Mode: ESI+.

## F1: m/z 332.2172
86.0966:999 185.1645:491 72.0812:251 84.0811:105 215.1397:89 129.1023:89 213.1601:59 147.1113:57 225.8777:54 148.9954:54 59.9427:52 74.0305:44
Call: Likely formula C15H29N3O5 ([M+H]+, ion C15H30N3O5+). Retention time: 0.6 min.
Annotated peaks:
- 72.0812 C4H10N+
- 84.0811 C5H10N+
- 86.0966 C5H12N+
- 129.1023 C6H13N2O+
- 185.1645 C10H21N2O+
- 213.1601 C11H21N2O2+
- 215.1397 C10H19N2O3+
Candidates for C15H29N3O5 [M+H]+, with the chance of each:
- Leu-Val-Thr, CC(C)CC(N)C(=O)NC(C(=O)NC(C(=O)O)C(C)O)C(C)C 0.09
- Ile-Val-Thr, CCC(C)C(N)C(=O)NC(C(=O)NC(C(=O)O)C(C)O)C(C)C 0.03
- other 0.88

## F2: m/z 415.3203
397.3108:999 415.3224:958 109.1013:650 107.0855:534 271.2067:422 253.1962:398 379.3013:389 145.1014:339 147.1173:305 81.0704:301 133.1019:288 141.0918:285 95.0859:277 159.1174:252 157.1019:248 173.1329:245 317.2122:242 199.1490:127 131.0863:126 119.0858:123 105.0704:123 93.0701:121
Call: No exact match. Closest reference: Ecdysone, CC(C(O)CCC(C)(C)O)C1CCC2(O)C3=CC(=O)C4CC(O)C(O)CC4(C)C3CCC12C ([M+H-H2O]+ 447.3105), shifted by -31.9898 (-O2). That gives C27H43O3+. The link is tentative. Retention time: 3.6 min.
Annotated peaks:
- 81.0704 C6H9+
- 93.0701 C7H9+
- 95.0859 C7H11+
- 105.0704 C8H9+
- 107.0855 C8H11+
- 109.1013 C8H13+
- 119.0858 C9H11+
- 131.0863 C10H11+
- 133.1019 C10H13+
- 145.1014 C11H13+
- 147.1173 C11H15+
- 157.1019 C12H13+
- 159.1174 C12H15+
- 173.1329 C13H17+
- 199.1490 C15H19+
- 253.1962 C19H25+
- 271.2067 C19H27O+
- 379.3013 C27H39O+ (2 H2O lost)
- 397.3108 C27H41O2+ (H2O lost)
- 415.3224 C27H43O3+ precursor

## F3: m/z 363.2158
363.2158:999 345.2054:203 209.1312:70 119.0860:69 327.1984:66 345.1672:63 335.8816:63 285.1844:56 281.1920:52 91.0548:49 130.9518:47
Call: Composition C21H31O5+; not identified further. Retention time: 3.3 min.
Annotated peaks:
- 91.0548 C7H7+
- 119.0860 C9H11+
- 285.1844 C19H25O2+ (C2H6O3 lost)
- 345.2054 C21H29O4+ (H2O lost)
- 363.2158 C21H31O5+ precursor
Candidates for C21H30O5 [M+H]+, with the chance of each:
- 17,21-dihydroxy-5beta-pregnane-3,11,20-trione, CC12CCC(=O)CC1CCC1C2C(=O)CC2(C)C1CCC2(O)C(=O)CO 0.27
- CC12CCC(=O)C=C1CCC1C2C(=O)CC2(C)C1CCC2(O)C(O)CO 0.11
- Poststerone, CC(=O)C1CCC2(O)C3=CC(=O)C4CC(O)C(O)CC4(C)C3CCC12C 0.04
- other 0.58

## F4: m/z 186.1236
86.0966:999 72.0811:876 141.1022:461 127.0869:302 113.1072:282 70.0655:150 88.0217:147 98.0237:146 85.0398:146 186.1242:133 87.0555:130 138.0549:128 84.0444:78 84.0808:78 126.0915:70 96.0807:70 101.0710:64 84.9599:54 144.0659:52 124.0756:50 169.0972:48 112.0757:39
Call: Tentative composition C8H16N3O2+. Likely class: Carboxylic acids and derivatives. Retention time: 0.5 min.
Annotated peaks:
- 70.0655 C4H8N+
- 72.0811 C4H10N+
- 84.0444 C4H6NO+
- 84.0808 C5H10N+
- 85.0398 C3H5N2O+
- 86.0966 C5H12N+
- 87.0555 C3H7N2O+ (C5H9NO lost)
- 96.0807 C6H10N+ (C2H6N2O2 lost)
- 98.0237 C4H4NO2+ (C4H12N2 lost)
- 101.0710 C4H9N2O+ (C4H7NO lost)
- 113.1072 C6H13N2+ (C2H3NO2 lost)
- 124.0756 C7H10NO+ (CH6N2O lost)
- 126.0915 C7H12NO+ (CH4N2O lost)
- 127.0869 C6H11N2O+ (C2H5NO lost)
- 141.1022 C7H13N2O+ (CH3NO lost)
- 169.0972 C8H13N2O2+ (NH3 lost)
- 186.1242 C8H16N3O2+ precursor

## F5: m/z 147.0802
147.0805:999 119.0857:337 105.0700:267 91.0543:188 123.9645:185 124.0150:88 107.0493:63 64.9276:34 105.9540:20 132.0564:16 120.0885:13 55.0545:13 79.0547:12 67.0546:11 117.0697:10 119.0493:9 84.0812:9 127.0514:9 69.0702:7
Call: Composition C10H11O+; not identified further. Retention time: 4.2 min.
Annotated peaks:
- 91.0543 C7H7+ (C3H4O lost)
- 105.0700 C8H9+ (C2H2O lost)
- 107.0493 C7H7O+ (C3H4 lost)
- 119.0857 C9H11+ (CO lost)
- 147.0805 C10H11O+ precursor

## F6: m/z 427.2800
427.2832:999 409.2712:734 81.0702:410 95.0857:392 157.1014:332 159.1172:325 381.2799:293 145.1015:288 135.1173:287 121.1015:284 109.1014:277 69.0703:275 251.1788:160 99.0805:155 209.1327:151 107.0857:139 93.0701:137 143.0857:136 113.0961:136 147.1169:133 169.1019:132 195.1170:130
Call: Level 4: C22H38N2O6 | [M+H]+. Retention time: 3.9 min.
Annotated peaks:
- 69.0703 C5H9+
- 81.0702 C6H9+
- 93.0701 C7H9+
- 95.0857 C7H11+
- 99.0805 C6H11O+
- 107.0857 C8H11+
- 109.1014 C8H13+
- 113.0961 C7H13O+
- 121.1015 C9H13+
- 135.1173 C10H15+
- 143.0857 C11H11+
- 145.1015 C11H13+
- 147.1169 C11H15+
- 157.1014 C12H13+
- 159.1172 C12H15+
- 169.1019 C13H13+
- 195.1170 C15H15+
- 209.1327 C16H17+
- 251.1788 C19H23+
- 409.2712 C22H37N2O5+ (H2O lost)
- 427.2832 C22H39N2O6+ precursor

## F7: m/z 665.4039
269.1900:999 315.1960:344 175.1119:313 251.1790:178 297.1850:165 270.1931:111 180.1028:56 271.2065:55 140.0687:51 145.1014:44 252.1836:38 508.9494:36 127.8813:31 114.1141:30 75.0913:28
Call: Composition C40H57O8+; not identified further. Retention time: 4.0 min.
Annotated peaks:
- 145.1014 C11H13+
- 175.1119 C12H15O+
- 251.1790 C19H23+
- 269.1900 C19H25O+
- 271.2065 C19H27O+
- 297.1850 C20H25O2+
- 315.1960 C20H27O3+

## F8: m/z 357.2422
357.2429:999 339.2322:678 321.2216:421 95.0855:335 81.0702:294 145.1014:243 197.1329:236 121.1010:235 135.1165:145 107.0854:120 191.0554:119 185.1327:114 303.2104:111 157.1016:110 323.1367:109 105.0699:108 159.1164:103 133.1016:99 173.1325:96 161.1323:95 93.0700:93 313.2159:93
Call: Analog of 9-acetyl-17-hydroxy-10,14-dimethyl-20-oxahexacyclo[11.9.0.0<2,10>.0<4,9>.0<14, 19>.0<19,21>]docosane (CC(=O)C12CCCCC1CC1C3CC4OC45CC(O)CCC5(C)C3CCC12C); mass difference -30.0470, -C2H6. That gives C23H32O3 ([M+H]+). The link is tentative. Retention time: 4.1 min.
Annotated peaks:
- 81.0702 C6H9+
- 93.0700 C7H9+
- 95.0855 C7H11+
- 105.0699 C8H9+
- 107.0854 C8H11+
- 121.1010 C9H13+
- 133.1016 C10H13+
- 135.1165 C10H15+
- 145.1014 C11H13+
- 157.1016 C12H13+
- 159.1164 C12H15+
- 161.1323 C12H17+
- 173.1325 C13H17+
- 185.1327 C14H17+
- 197.1329 C15H17+
- 303.2104 C23H27+ (3 H2O lost)
- 321.2216 C23H29O+ (2 H2O lost)
- 339.2322 C23H31O2+ (H2O lost)
- 357.2429 C23H33O3+ precursor

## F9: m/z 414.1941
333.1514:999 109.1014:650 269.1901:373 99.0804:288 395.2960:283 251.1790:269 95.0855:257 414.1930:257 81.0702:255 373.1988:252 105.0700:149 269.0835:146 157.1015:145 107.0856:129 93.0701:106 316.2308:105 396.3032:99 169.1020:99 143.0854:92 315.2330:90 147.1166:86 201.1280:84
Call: Likely formula C20H28O6S ([M+NH4]+, ion C20H32NO6S+). Retention time: 3.7 min.
Annotated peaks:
- 81.0702 C6H9+
- 93.0701 C7H9+
- 95.0855 C7H11+
- 99.0804 C6H11O+
- 105.0700 C8H9+
- 107.0856 C8H11+
- 109.1014 C8H13+
- 143.0854 C11H11+
- 147.1166 C11H15+
- 157.1015 C12H13+
- 169.1020 C13H13+
- 201.1280 C14H17O+
- 251.1790 C19H23+
- 269.0835 C13H17O4S+
- 269.1901 C19H25O+
- 333.1514 C19H25O3S+ (CH7NO3 lost)
- 414.1930 C20H32NO6S+ precursor

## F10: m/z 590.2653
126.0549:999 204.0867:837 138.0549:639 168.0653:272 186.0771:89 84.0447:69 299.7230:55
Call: Composition C27H44NO11S+; not identified further. Likely class: Steroids and steroid derivatives. Retention time: 2.2 min.
Annotated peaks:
- 84.0447 C4H6NO+
- 126.0549 C6H8NO2+
- 138.0549 C7H8NO2+
- 168.0653 C8H10NO3+
- 186.0771 C8H12NO4+
- 204.0867 C8H14NO5+

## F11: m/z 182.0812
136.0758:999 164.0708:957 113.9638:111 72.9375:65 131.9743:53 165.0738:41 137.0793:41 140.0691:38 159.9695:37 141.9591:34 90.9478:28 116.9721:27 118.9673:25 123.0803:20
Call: Likely formula C9H11NO3 ([M+H]+, ion C9H12NO3+). Retention time: 2.8 min.
Annotated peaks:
- 136.0758 C8H10NO+ (CH2O2 lost)
- 164.0708 C9H10NO2+ (H2O lost)

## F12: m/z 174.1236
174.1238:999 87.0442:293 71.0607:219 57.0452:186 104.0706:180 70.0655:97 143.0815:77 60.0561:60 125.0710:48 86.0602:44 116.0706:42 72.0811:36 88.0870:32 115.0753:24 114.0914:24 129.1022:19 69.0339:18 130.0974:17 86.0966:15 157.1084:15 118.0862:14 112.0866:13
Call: Likely formula C7H15N3O2 ([M+H]+, ion C7H16N3O2+). Likely class: Carboxylic acids and derivatives. Retention time: 0.4 min.
Annotated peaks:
- 57.0452 C2H5N2+
- 69.0339 C4H5O+
- 70.0655 C4H8N+
- 71.0607 C3H7N2+
- 72.0811 C4H10N+
- 86.0602 C4H8NO+ (C3H8N2O lost)
- 86.0966 C5H12N+ (C2H4N2O2 lost)
- 87.0442 C4H7O2+ (C3H9N3 lost)
- 88.0870 C3H10N3+ (C4H6O2 lost)
- 104.0706 C4H10NO2+ (C3H6N2 lost)
- 112.0866 C5H10N3+ (C2H6O2 lost)
- 114.0914 C6H12NO+ (CH4N2O lost)
- 115.0753 C6H11O2+ (CH5N3 lost)
- 116.0706 C5H10NO2+ (C2H6N2 lost)
- 118.0862 C5H12NO2+ (C2H4N2 lost)
- 125.0710 C6H9N2O+ (CH7NO lost)
- 129.1022 C6H13N2O+ (CH3NO lost)
- 130.0974 C5H12N3O+ (C2H4O lost)
- 143.0815 C6H11N2O2+ (CH5N lost)
- 174.1238 C7H16N3O2+ precursor
Candidates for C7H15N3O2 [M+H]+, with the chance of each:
- CN=C(NC)NCCCC(=O)O (in silico) 0.21
- other 0.79

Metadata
Sample origin: Rattus norvegicus
Acquired on: Q Exactive
Preparation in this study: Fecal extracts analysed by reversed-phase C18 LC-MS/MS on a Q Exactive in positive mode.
Sample metadata: material: feces; setting: chronic disruption of rhythms; treatment: prebiotic diet
Title: ONR Primary - Rat - fecal
Accession: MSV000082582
